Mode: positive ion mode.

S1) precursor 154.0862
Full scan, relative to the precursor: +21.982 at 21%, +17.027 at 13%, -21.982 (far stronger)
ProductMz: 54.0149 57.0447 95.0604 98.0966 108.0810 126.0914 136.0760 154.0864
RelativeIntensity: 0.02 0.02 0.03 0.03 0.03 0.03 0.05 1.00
assignment: - - - [C6H12N+] [C7H10N+] [C7H12NO+] [C8H10NO+] [precursor]
Result: Ion formula C8H12NO2+; adduct and structure open. Confidence 0.99. Retention 4.8 min. CE 40.

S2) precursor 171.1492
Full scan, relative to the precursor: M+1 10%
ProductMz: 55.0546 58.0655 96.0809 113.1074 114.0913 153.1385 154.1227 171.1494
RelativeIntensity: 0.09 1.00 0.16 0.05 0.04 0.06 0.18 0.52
assignment: [C4H7+] [C3H8N+] [C6H10N+] [C6H13N2+] [C6H12NO+] [C9H17N2+] [C9H16NO+] [precursor]
Result: Ion C9H19N2O+, likely [M+H]+ of C9H18N2O; structure open. Confidence 0.98. Retention 5.8 min. CE 40.
Structure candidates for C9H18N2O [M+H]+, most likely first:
- CC1(C)CC(=NO)CC(C)(C)N1: 0.38
- not listed: 0.62

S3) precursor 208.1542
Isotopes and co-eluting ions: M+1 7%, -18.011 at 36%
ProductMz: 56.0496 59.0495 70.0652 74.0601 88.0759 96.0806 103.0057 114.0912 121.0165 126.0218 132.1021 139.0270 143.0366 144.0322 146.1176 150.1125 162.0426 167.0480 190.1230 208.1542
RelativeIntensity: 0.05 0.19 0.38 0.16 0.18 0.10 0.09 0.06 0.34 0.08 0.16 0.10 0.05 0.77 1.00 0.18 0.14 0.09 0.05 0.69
assignment: [C3H6N+] [C3H7O+] [C4H8N+] [C3H8NO+] [C4H10NO+] [C6H10N+] - [C6H12NO+] - - [C6H14NO2+] - - - [C7H16NO2+] [C6H16NO3+] - - - [precursor]
Result: Ion formula C9H22NO4+; adduct and structure open. Confidence 1.00. Retention 6.2 min. CE 40.
Structure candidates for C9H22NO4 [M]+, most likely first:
- tris(2-hydroxyethyl)-(2-hydroxypropyl)azanium, CC(O)C[N+](CCO)(CCO)CCO: 0.19
- not listed: 0.81

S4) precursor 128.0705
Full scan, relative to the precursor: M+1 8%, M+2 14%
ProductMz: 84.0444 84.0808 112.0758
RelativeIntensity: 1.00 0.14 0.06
assignment: [C4H6NO+] [C5H10N+] -
Result: Ion formula C6H10NO2+; adduct and structure open. Confidence 0.99. Retention 7.6 min. CE 40.

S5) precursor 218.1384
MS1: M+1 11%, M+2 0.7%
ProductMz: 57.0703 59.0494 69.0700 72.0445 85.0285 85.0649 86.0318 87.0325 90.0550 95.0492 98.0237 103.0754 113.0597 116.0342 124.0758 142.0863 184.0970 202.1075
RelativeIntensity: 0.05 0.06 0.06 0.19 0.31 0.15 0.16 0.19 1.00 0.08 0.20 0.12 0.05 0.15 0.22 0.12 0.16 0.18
assignment: [C4H9+] [C3H7O+] [C5H9+] [C3H6NO+] [C4H5O2+] [C5H9O+] - - [C3H8NO2+] [C6H7O+] [C4H4NO2+] [C5H11O2+] [C6H9O2+] [C4H6NO3+] [C7H10NO+] [C7H12NO2+] [C9H14NO3+] [C9H16NO4+]
Result: Ion formula C10H20NO4+; adduct and structure open. Confidence 1.00. Retention 7.8 min. CE 40.

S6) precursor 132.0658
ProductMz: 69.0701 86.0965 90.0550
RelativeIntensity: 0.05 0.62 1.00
assignment: - - [C3H8NO2+]
Result: Ion C5H10NO3+, likely [M+H]+ of C5H9NO3; structure open. Confidence 0.95. Retention 9.7 min. CE 40.
Structure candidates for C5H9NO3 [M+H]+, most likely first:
- N-acetylalanine, CC(=O)NC(C)C(=O)O: 0.50
- not listed: 0.50

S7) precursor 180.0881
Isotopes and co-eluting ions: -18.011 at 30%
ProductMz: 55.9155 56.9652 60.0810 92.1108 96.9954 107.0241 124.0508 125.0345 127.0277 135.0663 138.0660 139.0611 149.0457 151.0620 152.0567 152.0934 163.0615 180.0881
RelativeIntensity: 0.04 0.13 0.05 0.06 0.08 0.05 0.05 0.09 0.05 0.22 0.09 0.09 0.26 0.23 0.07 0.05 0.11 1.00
assignment: - - - - - [C5H3N2O+] [C5H6N3O+] - - [C6H7N4+] [C6H8N3O+] [C5H7N4O+] [C6H5N4O+] [C6H7N4O+] [C5H6N5O+] [C6H10N5+] [C7H7N4O+] [precursor]
Result: Ion formula C7H10N5O+; adduct and structure open. Confidence 0.93. Retention 12.6 min. CE 40.

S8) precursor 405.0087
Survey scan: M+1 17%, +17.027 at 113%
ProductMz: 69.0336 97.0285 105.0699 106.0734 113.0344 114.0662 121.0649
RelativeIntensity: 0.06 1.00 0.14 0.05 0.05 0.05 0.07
assignment: [C4H5O+] [C5H5O2+] [C8H9+] - [C4H5N2O2+] - [C8H9O+]
Result: [M+H]+ of C9H14N2O12P2: Uridine 5'-diphosphate, O=c1ccn(C2OC(COP(=O)(O)OP(=O)(O)O)C(O)C2O)c(=O)[nH]1, or an isomer much like it. Likely class: Pyrimidine nucleotides. Confidence 0.93. Retention 12.8 min. CE 40.

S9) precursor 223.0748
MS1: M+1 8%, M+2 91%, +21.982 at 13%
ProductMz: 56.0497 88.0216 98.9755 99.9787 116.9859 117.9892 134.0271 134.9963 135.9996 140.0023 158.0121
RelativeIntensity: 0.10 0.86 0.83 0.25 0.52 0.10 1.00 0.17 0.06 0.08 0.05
assignment: [C3H6N+] [C3H6NS+] [H3O4S+] - - - [C4H8NO2S+] - - - -
Result: Best structure, with high confidence: Cystathionine, NC(CCSCC(N)C(=O)O)C(=O)O (C7H14N2O4S, [M+H]+). Confidence 0.97. Retention 13.4 min. CE 40.
Structure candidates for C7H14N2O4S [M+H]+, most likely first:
- Cystathionine, NC(CCSCC(N)C(=O)O)C(=O)O: 0.97
- not listed: 0.03

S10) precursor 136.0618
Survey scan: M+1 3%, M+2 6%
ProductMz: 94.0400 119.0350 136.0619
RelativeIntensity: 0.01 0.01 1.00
assignment: [C4H4N3+] [C5H3N4+] [precursor]
Result: Ion formula C5H6N5+; adduct and structure open. Confidence 1.00. Retention 14.9 min. CE 40.

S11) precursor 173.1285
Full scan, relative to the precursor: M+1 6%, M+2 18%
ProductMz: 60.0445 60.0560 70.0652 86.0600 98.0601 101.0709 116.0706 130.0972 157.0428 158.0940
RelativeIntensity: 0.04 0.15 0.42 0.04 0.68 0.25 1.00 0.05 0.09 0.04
assignment: [C2H6NO+] - [C4H8N+] [C4H8NO+] [C5H8NO+] [C4H9N2O+] [C5H10NO2+] - - -
Result: Ion formula C8H17N2O2+; adduct and structure open. Confidence 0.97. Retention 18.6 min. CE 40.

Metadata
Sample origin: Mus musculus
Mass spectrometer: Thermo Q Exactive Plus Orbitrap
Preparation in this study: BMDMs extracted with cold 80:20 methanol/water; HILIC XBridge Amide column, pH 9 ammonium acetate/hydroxide and acetonitrile gradient; Q Exactive, positive/negative polarity switching, data-dependent MS2.
Sample metadata: dose: 20 ng/mL; material: bone marrow-derived macrophages; time: 16 hours; genotype: wild type; treatment: IL-4
Study: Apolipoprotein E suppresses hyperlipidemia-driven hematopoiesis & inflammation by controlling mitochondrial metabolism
